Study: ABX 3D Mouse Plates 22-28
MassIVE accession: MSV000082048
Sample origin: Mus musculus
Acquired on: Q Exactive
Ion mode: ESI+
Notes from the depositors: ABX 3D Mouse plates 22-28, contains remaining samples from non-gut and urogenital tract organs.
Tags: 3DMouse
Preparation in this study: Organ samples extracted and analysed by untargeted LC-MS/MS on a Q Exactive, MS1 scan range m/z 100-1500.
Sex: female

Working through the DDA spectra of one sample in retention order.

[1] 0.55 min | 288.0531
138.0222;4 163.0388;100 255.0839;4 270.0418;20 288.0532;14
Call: Ion C11H14NO6S+; neutral C11H13NO6S, RDBE 6; structure open.
Peak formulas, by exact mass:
  138.0222 C3H8NO3S+ (C8H6O3 lost)
  163.0388 C9H7O3+ (C2H7NO3S lost)
  270.0418 C11H12NO5S+ (H2O lost)
  288.0532 C11H14NO6S+ (precursor)

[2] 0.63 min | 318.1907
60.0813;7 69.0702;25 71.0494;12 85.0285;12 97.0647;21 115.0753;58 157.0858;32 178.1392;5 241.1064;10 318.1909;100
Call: Ion formula C15H28NO6+; adduct and structure open.
Peak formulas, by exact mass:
  60.0813 C3H10N+
  69.0702 C5H9+
  71.0494 C4H7O+
  85.0285 C4H5O2+
  97.0647 C6H9O+
  115.0753 C6H11O2+
  157.0858 C8H13O3+ (C7H15NO3 lost)
  241.1064 C12H17O5+ (C3H11NO lost)
  318.1909 C15H28NO6+ (precursor)

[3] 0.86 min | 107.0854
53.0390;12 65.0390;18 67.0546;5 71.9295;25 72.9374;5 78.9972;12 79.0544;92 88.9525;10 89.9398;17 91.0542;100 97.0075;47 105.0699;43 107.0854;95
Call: Ion formula C8H11+; adduct and structure open.
Chance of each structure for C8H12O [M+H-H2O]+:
  2,5-dimethylcyclohexa-2,4-dien-1-ol, CC1=CC=C(C)C(O)C1: 7%
  1,5-dimethylcyclohexa-2,4-dien-1-ol, CC1=CC=CC(C)(O)C1: 6%
  1,4-dimethylcyclohexa-2,4-dien-1-ol, CC1=CCC(C)(O)C=C1: 5%
  none of these: 82%
Peak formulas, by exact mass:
  53.0390 C4H5+ (C4H6 lost)
  65.0390 C5H5+ (C3H6 lost)
  67.0546 C5H7+ (C3H4 lost)
  79.0544 C6H7+ (C2H4 lost)
  91.0542 C7H7+ (CH4 lost)
  107.0854 C8H11+ (precursor)

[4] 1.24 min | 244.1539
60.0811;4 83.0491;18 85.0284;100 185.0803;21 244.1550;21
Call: CAR 5:1, C12H22NO4, [M]+ (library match). Compound class: acylcarnitine.
Peak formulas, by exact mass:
  60.0811 C3H10N+ (C9H12O4 lost)
  83.0491 C5H7O+ (C7H15NO3 lost)
  85.0284 C4H5O2+ (C8H17NO2 lost)
  185.0803 C9H13O4+ (C3H9N lost)
  244.1550 C12H22NO4+ (precursor)

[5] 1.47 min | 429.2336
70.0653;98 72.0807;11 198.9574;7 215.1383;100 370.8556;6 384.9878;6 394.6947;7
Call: Likely formula C19H32N4O7 ([M+H]+, ion C19H33N4O7+). Class: Polypeptides.
Chance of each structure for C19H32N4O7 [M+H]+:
  CC(C)C(N)C(=O)NC(CC(=O)O)C(=O)N1CCCC1C(=O)NC(C(=O)O)C(C)C (in silico): 22%
  none of these: 78%
Peak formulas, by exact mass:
  70.0653 C4H8N+
  72.0807 C4H10N+
  215.1383 C10H19N2O3+

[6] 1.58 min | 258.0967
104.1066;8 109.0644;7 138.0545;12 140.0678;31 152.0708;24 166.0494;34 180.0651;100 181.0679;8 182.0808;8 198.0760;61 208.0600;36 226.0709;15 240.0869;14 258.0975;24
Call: Ion formula C11H16NO6+; adduct and structure open.
Peak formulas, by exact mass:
  109.0644 C7H9O+ (C4H7NO5 lost)
  138.0545 C7H8NO2+ (C4H8O4 lost)
  152.0708 C8H10NO2+ (C3H6O4 lost)
  166.0494 C8H8NO3+ (C3H8O3 lost)
  180.0651 C9H10NO3+ (C2H6O3 lost)
  182.0808 C9H12NO3+ (C2H4O3 lost)
  198.0760 C9H12NO4+ (C2H4O2 lost)
  208.0600 C10H10NO4+ (CH6O2 lost)
  226.0709 C10H12NO5+ (CH4O lost)
  240.0869 C11H14NO5+ (H2O lost)
  258.0975 C11H16NO6+ (precursor)

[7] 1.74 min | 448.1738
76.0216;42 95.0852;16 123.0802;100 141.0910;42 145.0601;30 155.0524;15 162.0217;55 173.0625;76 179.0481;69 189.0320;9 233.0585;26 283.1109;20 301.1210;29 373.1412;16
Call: Ion formula C18H30N3O8S+; adduct and structure open. Class: Carboxylic acids and derivatives.
Peak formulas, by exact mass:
  76.0216 C2H6NS+
  95.0852 C7H11+
  123.0802 C8H11O+
  141.0910 C8H13O2+
  145.0601 C5H9N2O3+
  155.0524 C8H11OS+
  162.0217 C5H8NO3S+
  173.0625 C8H13O2S+
  189.0320 C6H9N2O3S+
  283.1109 C13H19N2O3S+ (C5H11NO5 lost)
  301.1210 C13H21N2O4S+ (C5H9NO4 lost)
  373.1412 C16H25N2O6S+ (C2H5NO2 lost)

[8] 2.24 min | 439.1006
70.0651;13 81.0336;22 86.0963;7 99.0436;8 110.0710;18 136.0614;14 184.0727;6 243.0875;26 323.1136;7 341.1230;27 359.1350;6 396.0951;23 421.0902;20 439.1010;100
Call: Likely formula C17H19N4O8P ([M+H]+, ion C17H20N4O8P+). Class: Pteridines and derivatives.
Chance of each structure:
  Cc1cc2nc3c(O)nc(=O)nc-3n(CC(O)C(O)C3COP(=O)(O)O3)c2cc1C as [M+H]+: 17%
  flavin mononucleotide, Cc1cc2nc3c(O)nc(=O)nc-3n(CC(O)C(O)C(O)COP(=O)(O)O)c2cc1C as [M+H-H2O]+: 4%
  none of these: 79%
Peak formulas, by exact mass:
  70.0651 C4H8N+
  81.0336 C5H5O+
  86.0963 C5H12N+
  99.0436 C5H7O2+
  110.0710 C5H8N3+
  243.0875 C12H11N4O2+ (C5H9O6P lost)
  341.1230 C17H17N4O4+ (H3PO4 lost)
  359.1350 C17H19N4O5+ (HPO3 lost)
  396.0951 C16H19N3O7P+ (HNCO lost)
  421.0902 C17H18N4O7P+ (H2O lost)
  439.1010 C17H20N4O8P+ (precursor)

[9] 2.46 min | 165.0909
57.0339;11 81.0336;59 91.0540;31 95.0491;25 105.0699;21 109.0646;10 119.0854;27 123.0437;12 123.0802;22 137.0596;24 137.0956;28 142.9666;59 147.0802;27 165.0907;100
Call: Ion formula C10H13O2+; adduct and structure open.
Peak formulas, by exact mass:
  57.0339 C3H5O+ (C7H8O lost)
  81.0336 C5H5O+ (C5H8O lost)
  91.0540 C7H7+ (C3H6O2 lost)
  95.0491 C6H7O+ (C4H6O lost)
  105.0699 C8H9+ (C2H4O2 lost)
  109.0646 C7H9O+ (C3H4O lost)
  119.0854 C9H11+ (CH2O2 lost)
  123.0437 C7H7O2+ (C3H6 lost)
  123.0802 C8H11O+ (C2H2O lost)
  137.0596 C8H9O2+ (C2H4 lost)
  137.0956 C9H13O+ (CO lost)
  147.0802 C10H11O+ (H2O lost)
  165.0907 C10H13O2+ (precursor)

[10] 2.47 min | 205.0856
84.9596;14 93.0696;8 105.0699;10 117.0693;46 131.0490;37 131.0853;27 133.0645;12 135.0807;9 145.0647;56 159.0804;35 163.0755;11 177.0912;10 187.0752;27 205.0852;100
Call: Ion formula C12H13O3+; adduct and structure open.
Peak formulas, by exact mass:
  93.0696 C7H9+ (C5H4O3 lost)
  105.0699 C8H9+ (C4H4O3 lost)
  117.0693 C9H9+ (C3H4O3 lost)
  131.0490 C9H7O+ (C3H6O2 lost)
  131.0853 C10H11+ (C2H2O3 lost)
  133.0645 C9H9O+ (C3H4O2 lost)
  135.0807 C9H11O+ (C3H2O2 lost)
  145.0647 C10H9O+ (C2H4O2 lost)
  159.0804 C11H11O+ (CH2O2 lost)
  163.0755 C10H11O2+ (C2H2O lost)
  177.0912 C11H13O2+ (CO lost)
  187.0752 C12H11O2+ (H2O lost)
  205.0852 C12H13O3+ (precursor)

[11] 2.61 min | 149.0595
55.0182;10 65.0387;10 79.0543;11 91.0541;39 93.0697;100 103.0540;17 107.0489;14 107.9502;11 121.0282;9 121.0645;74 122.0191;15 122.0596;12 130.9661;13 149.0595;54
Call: Ion formula C9H9O2+; adduct and structure open.
Peak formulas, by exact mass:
  55.0182 C3H3O+ (C6H6O lost)
  65.0387 C5H5+ (C4H4O2 lost)
  79.0543 C6H7+ (C3H2O2 lost)
  91.0541 C7H7+ (C2H2O2 lost)
  93.0697 C7H9+ (C2O2 lost)
  103.0540 C8H7+ (CH2O2 lost)
  107.0489 C7H7O+ (C2H2O lost)
  121.0282 C7H5O2+ (C2H4 lost)
  121.0645 C8H9O+ (CO lost)
  149.0595 C9H9O2+ (precursor)

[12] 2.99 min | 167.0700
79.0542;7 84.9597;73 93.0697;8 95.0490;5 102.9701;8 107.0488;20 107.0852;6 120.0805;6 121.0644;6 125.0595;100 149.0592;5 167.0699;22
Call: Ion formula C9H11O3+; adduct and structure open.
Peak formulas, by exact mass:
  79.0542 C6H7+ (C3H4O3 lost)
  93.0697 C7H9+ (C2H2O3 lost)
  95.0490 C6H7O+ (C3H4O2 lost)
  107.0488 C7H7O+ (C2H4O2 lost)
  121.0644 C8H9O+ (CH2O2 lost)
  125.0595 C7H9O2+ (C2H2O lost)
  149.0592 C9H9O2+ (H2O lost)
  167.0699 C9H11O3+ (precursor)

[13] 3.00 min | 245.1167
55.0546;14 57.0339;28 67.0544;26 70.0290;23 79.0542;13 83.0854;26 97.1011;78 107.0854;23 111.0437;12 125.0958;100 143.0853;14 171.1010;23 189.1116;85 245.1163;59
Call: Ion formula C15H17O3+; adduct and structure open.
Peak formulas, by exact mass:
  55.0546 C4H7+ (C11H10O3 lost)
  57.0339 C3H5O+ (C12H12O2 lost)
  67.0544 C5H7+ (C10H10O3 lost)
  79.0542 C6H7+ (C9H10O3 lost)
  83.0854 C6H11+ (C9H6O3 lost)
  97.1011 C7H13+ (C8H4O3 lost)
  107.0854 C8H11+ (C7H6O3 lost)
  111.0437 C6H7O2+ (C9H10O lost)
  125.0958 C8H13O+ (C7H4O2 lost)
  143.0853 C11H11+ (C4H6O3 lost)
  245.1163 C15H17O3+ (precursor)

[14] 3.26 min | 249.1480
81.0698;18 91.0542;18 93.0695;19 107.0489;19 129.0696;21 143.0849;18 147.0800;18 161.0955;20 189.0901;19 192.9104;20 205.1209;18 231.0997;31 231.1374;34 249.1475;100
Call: Ion formula C15H21O3+; adduct and structure open.
Chance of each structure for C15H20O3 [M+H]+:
  parthenolide, C=C1C(=O)OC2C1CCC(C)=CCCC1(C)OC21: 20%
  none of these: 80%
Peak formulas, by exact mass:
  81.0698 C6H9+ (C9H12O3 lost)
  91.0542 C7H7+ (C8H14O3 lost)
  93.0695 C7H9+ (C8H12O3 lost)
  107.0489 C7H7O+ (C8H14O2 lost)
  129.0696 C10H9+ (C5H12O3 lost)
  143.0849 C11H11+ (C4H10O3 lost)
  147.0800 C10H11O+ (C5H10O2 lost)
  161.0955 C11H13O+ (C4H8O2 lost)
  189.0901 C12H13O2+ (C3H8O lost)
  231.1374 C15H19O2+ (H2O lost)
  249.1475 C15H21O3+ (precursor)

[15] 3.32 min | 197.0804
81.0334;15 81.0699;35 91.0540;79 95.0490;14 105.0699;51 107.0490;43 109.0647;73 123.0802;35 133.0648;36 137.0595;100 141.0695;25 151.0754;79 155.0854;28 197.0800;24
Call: Likely formula C10H12O4 ([M+H]+, ion C10H13O4+).
Peak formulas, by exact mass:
  81.0334 C5H5O+ (C5H8O3 lost)
  81.0699 C6H9+ (C4H4O4 lost)
  91.0540 C7H7+ (C3H6O4 lost)
  95.0490 C6H7O+ (C4H6O3 lost)
  105.0699 C8H9+ (C2H4O4 lost)
  107.0490 C7H7O+ (C3H6O3 lost)
  109.0647 C7H9O+ (C3H4O3 lost)
  123.0802 C8H11O+ (C2H2O3 lost)
  133.0648 C9H9O+ (CH2O2 + H2O lost)
  137.0595 C8H9O2+ (C2H4O2 lost)
  151.0754 C9H11O2+ (CH2O2 lost)
  197.0800 C10H13O4+ (precursor)

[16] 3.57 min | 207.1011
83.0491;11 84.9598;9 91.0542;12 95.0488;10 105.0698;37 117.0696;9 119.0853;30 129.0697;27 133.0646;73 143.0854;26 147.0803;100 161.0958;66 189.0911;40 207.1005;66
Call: Ion formula C12H15O3+; adduct and structure open.
Peak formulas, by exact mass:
  83.0491 C5H7O+ (C7H8O2 lost)
  91.0542 C7H7+ (C5H8O3 lost)
  95.0488 C6H7O+ (C6H8O2 lost)
  105.0698 C8H9+ (C4H6O3 lost)
  117.0696 C9H9+ (C3H6O3 lost)
  119.0853 C9H11+ (C3H4O3 lost)
  129.0697 C10H9+ (C2H6O3 lost)
  133.0646 C9H9O+ (C3H6O2 lost)
  143.0854 C11H11+ (CH2O2 + H2O lost)
  147.0803 C10H11O+ (C2H4O2 lost)
  161.0958 C11H13O+ (CH2O2 lost)
  189.0911 C12H13O2+ (H2O lost)
  207.1005 C12H15O3+ (precursor)

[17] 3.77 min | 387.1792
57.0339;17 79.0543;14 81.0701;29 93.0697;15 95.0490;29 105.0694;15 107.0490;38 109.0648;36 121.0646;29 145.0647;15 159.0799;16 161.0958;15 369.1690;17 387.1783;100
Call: Ion formula C22H27O6+; adduct and structure open.
Peak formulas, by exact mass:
  57.0339 C3H5O+
  79.0543 C6H7+
  81.0701 C6H9+
  93.0697 C7H9+
  95.0490 C6H7O+
  105.0694 C8H9+
  107.0490 C7H7O+
  109.0648 C7H9O+
  121.0646 C8H9O+
  145.0647 C10H9O+
  159.0799 C11H11O+
  161.0958 C11H13O+
  369.1690 C22H25O5+ (H2O lost)
  387.1783 C22H27O6+ (precursor)

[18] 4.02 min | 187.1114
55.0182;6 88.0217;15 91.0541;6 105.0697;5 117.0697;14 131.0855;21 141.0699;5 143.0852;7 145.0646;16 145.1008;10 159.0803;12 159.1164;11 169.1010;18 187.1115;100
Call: Ion formula C13H15O+; adduct and structure open.
Peak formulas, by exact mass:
  55.0182 C3H3O+ (C10H12 lost)
  91.0541 C7H7+ (C6H8O lost)
  105.0697 C8H9+ (C5H6O lost)
  117.0697 C9H9+ (C4H6O lost)
  131.0855 C10H11+ (C3H4O lost)
  141.0699 C11H9+ (C2H6O lost)
  143.0852 C11H11+ (C2H4O lost)
  145.0646 C10H9O+ (C3H6 lost)
  145.1008 C11H13+ (C2H2O lost)
  159.0803 C11H11O+ (C2H4 lost)
  159.1164 C12H15+ (CO lost)
  169.1010 C13H13+ (H2O lost)
  187.1115 C13H15O+ (precursor)

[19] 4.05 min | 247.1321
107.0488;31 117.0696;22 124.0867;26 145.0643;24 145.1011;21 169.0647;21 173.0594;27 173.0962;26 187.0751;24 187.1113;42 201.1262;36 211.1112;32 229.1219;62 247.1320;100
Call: Ion formula C15H19O3+; adduct and structure open.
Peak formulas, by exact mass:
  107.0488 C7H7O+ (C8H12O2 lost)
  117.0696 C9H9+ (C6H10O3 lost)
  145.0643 C10H9O+ (C5H10O2 lost)
  145.1011 C11H13+ (C4H6O3 lost)
  169.0647 C12H9O+ (C3H10O2 lost)
  173.0594 C11H9O2+ (C4H10O lost)
  173.0962 C12H13O+ (C3H6O2 lost)
  187.0751 C12H11O2+ (C3H8O lost)
  187.1113 C13H15O+ (C2H4O2 lost)
  201.1262 C14H17O+ (CH2O2 lost)
  211.1112 C15H15O+ (2 H2O lost)
  229.1219 C15H17O2+ (H2O lost)
  247.1320 C15H19O3+ (precursor)

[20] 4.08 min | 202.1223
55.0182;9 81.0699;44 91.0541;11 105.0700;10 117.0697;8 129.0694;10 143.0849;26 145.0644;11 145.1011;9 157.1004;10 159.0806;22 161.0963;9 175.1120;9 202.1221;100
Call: Ion formula C13H16NO+; adduct and structure open.
Peak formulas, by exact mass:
  55.0182 C3H3O+ (C10H13N lost)
  81.0699 C6H9+ (C7H7NO lost)
  91.0541 C7H7+ (C6H9NO lost)
  105.0700 C8H9+ (C5H7NO lost)
  117.0697 C9H9+ (C4H7NO lost)
  129.0694 C10H9+ (C3H7NO lost)
  143.0849 C11H11+ (C2H5NO lost)
  145.0644 C10H9O+ (C3H7N lost)
  145.1011 C11H13+ (C2H3NO lost)
  157.1004 C12H13+ (CH3NO lost)
  159.0806 C11H11O+ (C2H5N lost)
  161.0963 C11H13O+ (C2H3N lost)
  175.1120 C12H15O+ (HCN lost)
  202.1221 C13H16NO+ (precursor)

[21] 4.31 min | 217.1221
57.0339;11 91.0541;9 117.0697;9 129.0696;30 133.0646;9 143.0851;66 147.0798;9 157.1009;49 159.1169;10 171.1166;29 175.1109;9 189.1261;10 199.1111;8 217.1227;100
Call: Ion formula C14H17O2+; adduct and structure open.
Peak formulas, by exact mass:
  57.0339 C3H5O+ (C11H12O lost)
  91.0541 C7H7+ (C7H10O2 lost)
  117.0697 C9H9+ (C5H8O2 lost)
  129.0696 C10H9+ (C4H8O2 lost)
  133.0646 C9H9O+ (C5H8O lost)
  143.0851 C11H11+ (C3H6O2 lost)
  147.0798 C10H11O+ (C4H6O lost)
  157.1009 C12H13+ (C2H4O2 lost)
  159.1169 C12H15+ (C2H2O2 lost)
  171.1166 C13H15+ (CH2O2 lost)
  175.1109 C12H15O+ (C2H2O lost)
  189.1261 C13H17O+ (CO lost)
  199.1111 C14H15O+ (H2O lost)
  217.1227 C14H17O2+ (precursor)

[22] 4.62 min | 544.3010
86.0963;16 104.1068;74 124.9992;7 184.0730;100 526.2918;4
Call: Formula C27H46NO8P ([M+H]+), rings plus double bonds: 6. No structure assigned.
Peak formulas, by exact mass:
  86.0963 C5H12N+
  104.1068 C5H14NO+
  124.9992 C2H6O4P+
  184.0730 C5H15NO4P+
  526.2918 C27H45NO7P+ (H2O lost)

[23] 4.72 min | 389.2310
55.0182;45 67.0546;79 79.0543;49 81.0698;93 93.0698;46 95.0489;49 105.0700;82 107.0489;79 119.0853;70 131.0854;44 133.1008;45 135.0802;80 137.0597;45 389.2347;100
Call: Likely formula C23H32O5 ([M+H]+, ion C23H33O5+).
Peak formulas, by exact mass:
  55.0182 C3H3O+
  67.0546 C5H7+
  79.0543 C6H7+
  81.0698 C6H9+
  93.0698 C7H9+
  95.0489 C6H7O+
  105.0700 C8H9+
  107.0489 C7H7O+
  119.0853 C9H11+
  131.0854 C10H11+
  133.1008 C10H13+
  135.0802 C9H11O+
  137.0597 C8H9O2+
  389.2347 C23H33O5+ (precursor)

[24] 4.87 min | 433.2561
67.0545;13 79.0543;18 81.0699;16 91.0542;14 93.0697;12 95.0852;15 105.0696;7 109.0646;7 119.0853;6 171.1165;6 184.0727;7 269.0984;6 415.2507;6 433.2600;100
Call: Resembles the [M+H]+ spectrum of Gamabufotalin (CC12CCC(O)CC1CCC1C2C(O)CC2(C)C(c3ccc(=O)oc3)CCC12O, m/z 403.2479); the precursor differs by +CH2O. 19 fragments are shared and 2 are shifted. Ion C25H37O6+, neutral C25H36O6. The formula is firmer than the structure.
Peak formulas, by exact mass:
  67.0545 C5H7+
  79.0543 C6H7+
  81.0699 C6H9+
  91.0542 C7H7+
  93.0697 C7H9+
  95.0852 C7H11+
  105.0696 C8H9+
  109.0646 C7H9O+
  119.0853 C9H11+
  171.1165 C13H15+
  433.2600 C25H37O6+ (precursor)

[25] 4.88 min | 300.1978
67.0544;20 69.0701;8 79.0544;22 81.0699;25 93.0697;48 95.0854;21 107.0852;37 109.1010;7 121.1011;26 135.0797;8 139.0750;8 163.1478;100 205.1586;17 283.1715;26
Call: Ion formula C16H30NO2S+; adduct and structure open.
Peak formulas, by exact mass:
  67.0544 C5H7+
  69.0701 C5H9+
  79.0544 C6H7+
  81.0699 C6H9+
  93.0697 C7H9+
  95.0854 C7H11+
  107.0852 C8H11+ (C8H19NO2S lost)
  109.1010 C8H13+ (C8H17NO2S lost)
  121.1011 C9H13+ (C7H17NO2S lost)
  135.0797 C9H11O+ (C7H19NOS lost)
  139.0750 C8H11O2+ (C8H19NS lost)
  163.1478 C12H19+ (C4H11NO2S lost)
  205.1586 C14H21O+ (C2H9NOS lost)
  283.1715 C16H27O2S+ (NH3 lost)

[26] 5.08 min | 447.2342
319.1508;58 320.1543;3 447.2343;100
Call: Ion formula C23H36NaO7+; adduct and structure open. Class: Prenol lipids.
Peak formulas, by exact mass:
  319.1508 C16H24NaO5+ (C7H12O2 lost)
  447.2343 C23H36NaO7+ (precursor)

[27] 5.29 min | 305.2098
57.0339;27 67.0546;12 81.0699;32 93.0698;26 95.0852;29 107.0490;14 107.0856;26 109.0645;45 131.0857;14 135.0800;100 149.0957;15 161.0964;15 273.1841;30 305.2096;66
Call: Ion formula C19H29O3+; adduct and structure open.
Peak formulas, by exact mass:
  57.0339 C3H5O+
  67.0546 C5H7+
  81.0699 C6H9+
  93.0698 C7H9+
  95.0852 C7H11+
  107.0490 C7H7O+ (C12H22O2 lost)
  107.0856 C8H11+ (C11H18O3 lost)
  109.0645 C7H9O+ (C12H20O2 lost)
  131.0857 C10H11+ (C9H18O3 lost)
  135.0800 C9H11O+ (C10H18O2 lost)
  149.0957 C10H13O+ (C9H16O2 lost)
  161.0964 C11H13O+ (C8H16O2 lost)
  273.1841 C18H25O2+ (CH4O lost)
  305.2096 C19H29O3+ (precursor)

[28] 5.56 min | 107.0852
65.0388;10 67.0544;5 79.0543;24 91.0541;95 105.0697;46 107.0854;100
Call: Ion formula C8H11+; adduct and structure open.
Peak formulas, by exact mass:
  65.0388 C5H5+ (C3H6 lost)
  67.0544 C5H7+ (C3H4 lost)
  79.0543 C6H7+ (C2H4 lost)
  91.0541 C7H7+ (CH4 lost)
  107.0854 C8H11+ (precursor)

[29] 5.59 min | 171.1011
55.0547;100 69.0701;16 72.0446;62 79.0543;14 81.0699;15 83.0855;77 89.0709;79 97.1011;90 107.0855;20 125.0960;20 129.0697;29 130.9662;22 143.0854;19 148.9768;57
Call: Ion formula C9H15O3+; adduct and structure open. Class: Lactones.
Peak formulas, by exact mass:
  55.0547 C4H7+ (C5H8O3 lost)
  69.0701 C5H9+ (C4H6O3 lost)
  79.0543 C6H7+ (C3H8O3 lost)
  81.0699 C6H9+ (C3H6O3 lost)
  83.0855 C6H11+ (C3H4O3 lost)
  97.1011 C7H13+ (C2H2O3 lost)
  107.0855 C8H11+ (CH2O2 + H2O lost)
  125.0960 C8H13O+ (CH2O2 lost)

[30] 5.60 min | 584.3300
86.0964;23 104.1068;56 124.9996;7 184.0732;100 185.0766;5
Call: Ion formula C28H52NNaO8P+; adduct and structure open. Class: Glycerophospholipids. Another ion of the same compound would help confirm this.
Peak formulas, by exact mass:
  86.0964 C5H12N+
  104.1068 C5H14NO+

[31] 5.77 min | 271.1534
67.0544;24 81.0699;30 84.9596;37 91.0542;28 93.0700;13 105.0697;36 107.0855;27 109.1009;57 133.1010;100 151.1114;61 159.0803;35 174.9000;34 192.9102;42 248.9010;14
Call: Ion formula C14H23O5+; adduct and structure open.
Peak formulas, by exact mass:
  67.0544 C5H7+
  81.0699 C6H9+ (C8H14O5 lost)
  91.0542 C7H7+ (C7H16O5 lost)
  93.0700 C7H9+ (C7H14O5 lost)
  105.0697 C8H9+ (C6H14O5 lost)
  107.0855 C8H11+ (C6H12O5 lost)
  109.1009 C8H13+ (C6H10O5 lost)
  133.1010 C10H13+ (C4H10O5 lost)
  151.1114 C10H15O+ (C4H8O4 lost)
  159.0803 C11H11O+ (C3H12O4 lost)

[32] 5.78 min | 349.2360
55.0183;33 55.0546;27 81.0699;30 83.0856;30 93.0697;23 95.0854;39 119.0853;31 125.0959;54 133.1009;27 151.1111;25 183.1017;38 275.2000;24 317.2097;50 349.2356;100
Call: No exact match. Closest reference: FA 18:3;O2 ([M+H-H2O]+ 293.2111), shifted by +56.0262 (+C3H4O). (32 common, 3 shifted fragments) That gives C21H33O4+. Treat the relationship as a lead only.
Peak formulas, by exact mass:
  55.0183 C3H3O+
  55.0546 C4H7+
  81.0699 C6H9+
  83.0856 C6H11+
  93.0697 C7H9+
  95.0854 C7H11+
  119.0853 C9H11+
  125.0959 C8H13O+
  133.1009 C10H13+
  151.1111 C10H15O+ (C11H18O3 lost)
  275.2000 C18H27O2+ (C3H6O2 lost)
  349.2356 C21H33O4+ (precursor)

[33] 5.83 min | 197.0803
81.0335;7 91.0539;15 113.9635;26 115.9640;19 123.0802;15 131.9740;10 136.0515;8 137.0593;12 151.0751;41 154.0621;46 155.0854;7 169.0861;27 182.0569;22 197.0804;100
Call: Ion formula C10H13O4+; adduct and structure open.
Peak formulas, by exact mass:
  81.0335 C5H5O+ (C5H8O3 lost)
  91.0539 C7H7+ (C3H6O4 lost)
  123.0802 C8H11O+ (C2H2O3 lost)
  136.0515 C8H8O2+•
  137.0593 C8H9O2+ (C2H4O2 lost)
  151.0751 C9H11O2+ (CH2O2 lost)
  154.0621 C8H10O3+•
  169.0861 C9H13O3+ (CO lost)
  182.0569 C9H10O4+•
  197.0804 C10H13O4+ (precursor)
